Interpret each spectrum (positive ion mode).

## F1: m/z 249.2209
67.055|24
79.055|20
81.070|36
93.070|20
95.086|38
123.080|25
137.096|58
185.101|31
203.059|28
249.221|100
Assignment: The ion is C17H29O+. This ion alone may not settle the call. (p = 0.98). Observed at 4.5 min.
Assigned peaks: 249.221: precursor | 137.096: C9H13O+ | 123.080: C8H11O+ | 95.086: C7H11+ | 93.070: C7H9+ | 81.070: C6H9+ | 79.055: C6H7+ | 67.055: C5H7+

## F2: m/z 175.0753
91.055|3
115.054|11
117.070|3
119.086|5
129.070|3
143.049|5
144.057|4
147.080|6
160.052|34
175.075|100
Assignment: The ion is C11H11O2+. (p = 1.00). Observed at 3.9 min.
Assigned peaks: 175.075: precursor | 160.052: C10H8O2+• | 147.080: C10H11O+ loss of CO | 144.057: C10H8O+• | 143.049: C10H7O+ loss of CH4O | 129.070: C10H9+ loss of CH2O2 | 119.086: C9H11+ loss of C2O2 | 117.070: C9H9+ loss of C2H2O2 | 115.054: C9H7+ loss of C2H4O2 | 91.055: C7H7+ loss of C4H4O2
Ranked candidates: Dehydrozingerone, COc1cc(C=CC(C)=O)ccc1O as [M+H-H2O]+: 0.27 | 8-Methoxynaphthalene-1-ol, COc1cccc2cccc(O)c12 as [M+H]+: 0.06 | something else: 0.67

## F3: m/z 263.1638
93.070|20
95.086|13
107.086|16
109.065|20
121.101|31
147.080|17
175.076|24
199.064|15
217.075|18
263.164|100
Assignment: Likely formula C16H22O3 ([M+H]+, ion C16H23O3+). (p = 0.89). Observed at 4.1 min.
Assigned peaks: 263.164: precursor | 175.076: C11H11O2+ loss of C5H12O | 147.080: C10H11O+ | 121.101: C9H13+ | 109.065: C7H9O+ | 107.086: C8H11+ | 95.086: C7H11+ | 93.070: C7H9+

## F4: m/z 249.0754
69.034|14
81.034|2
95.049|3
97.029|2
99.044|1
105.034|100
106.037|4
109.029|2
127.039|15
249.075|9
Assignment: The ion is C13H13O5+. (p = 1.00). Observed at 4.2 min.
Assigned peaks: 249.075: precursor | 127.039: C6H7O3+ | 105.034: C7H5O+ | 69.034: C4H5O+
Ranked candidates: O=C(OC1C2OCC(O2)C2OC21)c1ccccc1 as [M+H]+: 0.12 | O=C(OC1COC2C(=O)COC12)c1ccccc1 as [M+H]+: 0.12 | O=C(OC1C(O)C2COC(O2)C1O)c1ccccc1 as [M+H-H2O]+: 0.05 | O=C(OC1C2COC(O2)C2OC12)c1ccccc1 as [M+H]+ (in silico): 0.03 | something else: 0.68

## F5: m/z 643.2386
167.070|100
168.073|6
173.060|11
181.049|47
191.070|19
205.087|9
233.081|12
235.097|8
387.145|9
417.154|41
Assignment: Likely formula C33H38O13 ([M+H]+, ion C33H39O13+). (p = 0.91). Observed at 4.2 min.
Assigned peaks: 387.145: C21H23O7+ | 235.097: C13H15O4+ | 233.081: C13H13O4+ | 205.087: C12H13O3+ | 191.070: C11H11O3+ | 181.049: C9H9O4+ | 173.060: C11H9O2+ | 167.070: C9H11O3+

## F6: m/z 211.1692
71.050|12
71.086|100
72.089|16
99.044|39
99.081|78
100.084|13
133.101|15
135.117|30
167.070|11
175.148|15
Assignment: The ion is C13H23O2+. (p = 1.00). Observed at 4.1 min.
Assigned peaks: 175.148: C13H19+ loss of 2 H2O | 135.117: C10H15+ loss of C3H8O2 | 133.101: C10H13+ loss of C3H10O2 | 99.081: C6H11O+ | 99.044: C5H7O2+ | 71.086: C5H11+ | 71.050: C4H7O+

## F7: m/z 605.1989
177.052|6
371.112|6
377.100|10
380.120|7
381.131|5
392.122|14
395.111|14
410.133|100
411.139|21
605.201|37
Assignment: Likely formula C31H34O11 ([M+Na]+, ion C31H34NaO11+). Class: 2-arylbenzofuran flavonoids. (p = 0.98). Observed at 4.0 min.
Assigned peaks: 605.201: precursor | 410.133: C21H23NaO7+• | 395.111: C20H20NaO7+ | 381.131: C20H22NaO6+ | 377.100: C20H18NaO6+ | 177.052: C8H10NaO3+
Ranked candidates for C31H34O11 [M+Na]+: COc1cc(C(=O)C(CO)Oc2c(OC)cc(C3Oc4c(OC)cc(C=CCO)cc4C3CO)cc2OC)ccc1O (in silico): 0.18 | something else: 0.82

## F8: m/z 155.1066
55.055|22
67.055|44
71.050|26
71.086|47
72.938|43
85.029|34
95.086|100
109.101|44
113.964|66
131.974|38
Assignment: The ion is C9H15O2+. (p = 1.00). Observed at 3.9 min.
Assigned peaks: 109.101: C8H13+ loss of CH2O2 | 95.086: C7H11+ loss of C2H4O2 | 85.029: C4H5O2+ loss of C5H10 | 71.086: C5H11+ loss of C4H4O2 | 71.050: C4H7O+ loss of C5H8O | 67.055: C5H7+ loss of C4H8O2 | 55.055: C4H7+
Ranked candidates: 5-pentyl-3H-furan-2-one, CCCCCC1=CCC(=O)O1 as [M+H]+: 0.10 | 4-oxononanoic acid, CCCCCC(=O)CCC(=O)O as [M+H-H2O]+: 0.06 | something else: 0.84

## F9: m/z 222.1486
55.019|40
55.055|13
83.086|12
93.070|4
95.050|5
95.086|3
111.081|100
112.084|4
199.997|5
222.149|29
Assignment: The ion is C13H20NO2+. (p = 0.99). Observed at 4.3 min.
Assigned peaks: 222.149: precursor | 111.081: C7H11O+ | 95.050: C6H7O+ | 93.070: C7H9+ | 83.086: C6H11+ | 55.055: C4H7+ | 55.019: C3H3O+

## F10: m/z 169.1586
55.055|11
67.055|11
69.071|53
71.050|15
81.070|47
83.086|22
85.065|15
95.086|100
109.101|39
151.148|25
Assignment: The ion is C11H21O+. (p = 1.00). Observed at 4.4 min.
Assigned peaks: 151.148: C11H19+ loss of H2O | 109.101: C8H13+ loss of C3H8O | 95.086: C7H11+ loss of C4H10O | 85.065: C5H9O+ loss of C6H12 | 83.086: C6H11+ loss of C5H10O | 81.070: C6H9+ loss of C5H12O | 71.050: C4H7O+ loss of C7H14 | 69.071: C5H9+ | 67.055: C5H7+ | 55.055: C4H7+

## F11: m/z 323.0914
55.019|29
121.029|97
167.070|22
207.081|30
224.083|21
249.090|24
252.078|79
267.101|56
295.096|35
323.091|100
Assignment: The ion is C19H15O5+. (p = 0.99). Observed at 4.1 min.
Assigned peaks: 323.091: precursor | 295.096: C18H15O4+ loss of CO | 267.101: C17H15O3+ loss of C2O2 | 252.078: C16H12O3+• | 224.083: C15H12O2+• | 207.081: C15H11O+ | 121.029: C7H5O2+ | 55.019: C3H3O+

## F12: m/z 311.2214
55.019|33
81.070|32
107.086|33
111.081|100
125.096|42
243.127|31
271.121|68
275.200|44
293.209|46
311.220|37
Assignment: The ion is C18H31O4+. (p = 1.00). Observed at 4.3 min.
Assigned peaks: 311.220: precursor | 275.200: C18H27O2+ loss of 2 H2O | 125.096: C8H13O+ | 111.081: C7H11O+ | 107.086: C8H11+ | 81.070: C6H9+ | 55.019: C3H3O+

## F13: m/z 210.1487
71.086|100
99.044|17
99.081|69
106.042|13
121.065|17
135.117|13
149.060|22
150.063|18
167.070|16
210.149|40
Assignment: The ion is C12H20NO2+. (p = 0.94). Observed at 4.1 min.
Assigned peaks: 210.149: precursor | 135.117: C10H15+ loss of C2H5NO2 | 121.065: C8H9O+ loss of C4H11NO | 106.042: C7H6O+• | 99.081: C6H11O+ | 99.044: C5H7O2+ | 71.086: C5H11+

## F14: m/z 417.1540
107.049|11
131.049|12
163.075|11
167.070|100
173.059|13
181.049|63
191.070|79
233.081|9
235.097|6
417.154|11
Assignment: The ion is C22H25O8+. Class: Furanoid lignans. (p = 1.00). Observed at 4.0 min.
Assigned peaks: 417.154: precursor | 235.097: C13H15O4+ | 233.081: C13H13O4+ | 191.070: C11H11O3+ | 181.049: C9H9O4+ | 173.059: C11H9O2+ | 167.070: C9H11O3+ | 163.075: C10H11O2+ | 131.049: C9H7O+ | 107.049: C7H7O+

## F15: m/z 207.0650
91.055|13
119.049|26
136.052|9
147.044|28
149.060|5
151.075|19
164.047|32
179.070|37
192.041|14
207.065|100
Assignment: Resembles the [M+H-H2O]+ spectrum of 3,4-Dimethoxycinnamic acid (COc1ccc(C=CC(=O)O)cc1OC, m/z 191.0703); the precursor differs by +O. Ion formula C11H11O4+. The link is tentative. Observed at 4.3 min.
Assigned peaks: 207.065: precursor | 192.041: C10H8O4+• | 179.070: C10H11O3+ loss of CO | 164.047: C9H8O3+• | 151.075: C9H11O2+ loss of C2O2 | 149.060: C9H9O2+ loss of C2H2O2 | 147.044: C9H7O2+ loss of C2H4O2 | 136.052: C8H8O2+• | 119.049: C8H7O+ loss of C3H4O3 | 91.055: C7H7+

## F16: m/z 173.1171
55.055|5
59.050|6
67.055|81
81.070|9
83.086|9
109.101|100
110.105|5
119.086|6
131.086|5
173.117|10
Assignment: Likely formula C9H16O3 ([M+H]+, ion C9H17O3+). (p = 0.97). Observed at 4.4 min.
Assigned peaks: 173.117: precursor | 119.086: C9H11+ loss of 3 H2O | 109.101: C8H13+ loss of CH2O2 + H2O | 83.086: C6H11+ loss of C3H6O3 | 81.070: C6H9+ loss of C3H8O3 | 67.055: C5H7+ | 59.050: C3H7O+ | 55.055: C4H7+
Ranked candidates for C9H16O3 [M+H]+: FA 9:1+1O, O=CCCCCCCCC(=O)O: 0.10 | something else: 0.90

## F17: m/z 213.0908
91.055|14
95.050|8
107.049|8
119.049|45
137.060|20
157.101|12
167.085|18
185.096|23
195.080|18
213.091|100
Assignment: The ion is C14H13O2+. (p = 1.00). Observed at 4.0 min.
Assigned peaks: 213.091: precursor | 195.080: C14H11O+ loss of H2O | 185.096: C13H13O+ loss of CO | 167.085: C13H11+ loss of CH2O2 | 157.101: C12H13+ loss of C2O2 | 137.060: C8H9O2+ loss of C6H4 | 119.049: C8H7O+ loss of C6H6O | 107.049: C7H7O+ | 95.050: C6H7O+ | 91.055: C7H7+

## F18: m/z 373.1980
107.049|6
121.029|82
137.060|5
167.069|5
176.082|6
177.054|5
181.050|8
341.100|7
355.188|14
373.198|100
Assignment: Likely formula C20H30O5 ([M+Na]+, ion C20H30NaO5+). (p = 0.92). Observed at 4.3 min.
Assigned peaks: 373.198: precursor | 355.188: C20H28NaO4+ loss of H2O | 181.050: C9H9O4+ | 177.054: C10H9O3+ | 167.069: C7H12NaO3+ | 137.060: C8H9O2+ | 121.029: C7H5O2+ | 107.049: C7H7O+

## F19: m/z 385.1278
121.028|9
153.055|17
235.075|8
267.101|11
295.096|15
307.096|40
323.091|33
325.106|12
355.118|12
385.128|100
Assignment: The ion is C21H21O7+. (p = 1.00). Observed at 4.2 min.
Assigned peaks: 385.128: precursor | 355.118: C20H19O6+ loss of CH2O | 307.096: C19H15O4+ loss of C2H6O3 | 295.096: C18H15O4+ loss of C3H6O3 | 153.055: C8H9O3+ | 121.028: C7H5O2+

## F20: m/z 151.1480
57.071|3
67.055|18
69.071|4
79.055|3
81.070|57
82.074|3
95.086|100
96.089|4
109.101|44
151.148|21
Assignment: The ion is C11H19+. (p = 1.00). Observed at 4.4 min.
Assigned peaks: 151.148: precursor | 109.101: C8H13+ loss of C3H6 | 95.086: C7H11+ loss of C4H8 | 81.070: C6H9+ loss of C5H10 | 69.071: C5H9+ loss of C6H10 | 67.055: C5H7+ loss of C6H12

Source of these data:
Mass spectrometer: Q Exactive
Method: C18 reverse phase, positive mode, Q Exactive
Run type: blank
Study: ONR Primary - Stool and Plasma
Tags: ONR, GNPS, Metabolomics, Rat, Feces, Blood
